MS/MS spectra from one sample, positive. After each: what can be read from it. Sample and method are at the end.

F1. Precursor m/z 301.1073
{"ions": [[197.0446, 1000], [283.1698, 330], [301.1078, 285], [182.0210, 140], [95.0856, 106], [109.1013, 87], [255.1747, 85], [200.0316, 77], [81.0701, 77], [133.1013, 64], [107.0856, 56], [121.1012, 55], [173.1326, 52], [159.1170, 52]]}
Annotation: Ion C17H17O5+, likely [M+H]+ of C17H16O5; structure open. (p = 0.95). RT = 592 s.
Annotated peaks: 301.1078 C17H17O5+ (precursor) | 197.0446 C9H9O5+ | 182.0210 C8H6O5+• | 121.1012 C9H13+ | 107.0856 C8H11+ | 95.0856 C7H11+ | 81.0701 C6H9+

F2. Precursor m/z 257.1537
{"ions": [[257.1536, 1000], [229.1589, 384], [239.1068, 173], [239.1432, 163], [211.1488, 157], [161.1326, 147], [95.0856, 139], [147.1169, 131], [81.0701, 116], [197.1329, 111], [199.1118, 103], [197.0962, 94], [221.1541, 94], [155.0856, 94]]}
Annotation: Ion formula C17H21O2+; adduct and structure open. (p = 0.99). RT = 569 s.
Annotated peaks: 257.1536 C17H21O2+ (precursor) | 239.1432 C17H19O+ (H2O lost) | 229.1589 C16H21O+ (CO lost) | 211.1488 C16H19+ (CH2O2 lost) | 199.1118 C14H15O+ (C3H6O lost) | 197.1329 C15H17+ (C2H4O2 lost) | 197.0962 C14H13O+ (C3H8O lost) | 161.1326 C12H17+ (C5H4O2 lost) | 155.0856 C12H11+ | 147.1169 C11H15+ | 95.0856 C7H11+ | 81.0701 C6H9+

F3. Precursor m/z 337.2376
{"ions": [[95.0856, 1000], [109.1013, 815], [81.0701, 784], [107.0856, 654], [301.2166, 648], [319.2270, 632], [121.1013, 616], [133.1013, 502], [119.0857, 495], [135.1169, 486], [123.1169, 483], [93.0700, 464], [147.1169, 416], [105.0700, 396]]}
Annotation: Ion formula C20H33O4+; adduct and structure open. (p = 1.00). RT = 584 s.
Annotated peaks: 319.2270 C20H31O3+ (H2O lost) | 301.2166 C20H29O2+ (2 H2O lost) | 147.1169 C11H15+ | 135.1169 C10H15+ | 123.1169 C9H15+ | 121.1013 C9H13+ | 119.0857 C9H11+ | 109.1013 C8H13+ | 107.0856 C8H11+ | 105.0700 C8H9+ | 95.0856 C7H11+ | 93.0700 C7H9+ | 81.0701 C6H9+

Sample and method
Source given for the study: environmental samples
MS platform: Q Exactive
Study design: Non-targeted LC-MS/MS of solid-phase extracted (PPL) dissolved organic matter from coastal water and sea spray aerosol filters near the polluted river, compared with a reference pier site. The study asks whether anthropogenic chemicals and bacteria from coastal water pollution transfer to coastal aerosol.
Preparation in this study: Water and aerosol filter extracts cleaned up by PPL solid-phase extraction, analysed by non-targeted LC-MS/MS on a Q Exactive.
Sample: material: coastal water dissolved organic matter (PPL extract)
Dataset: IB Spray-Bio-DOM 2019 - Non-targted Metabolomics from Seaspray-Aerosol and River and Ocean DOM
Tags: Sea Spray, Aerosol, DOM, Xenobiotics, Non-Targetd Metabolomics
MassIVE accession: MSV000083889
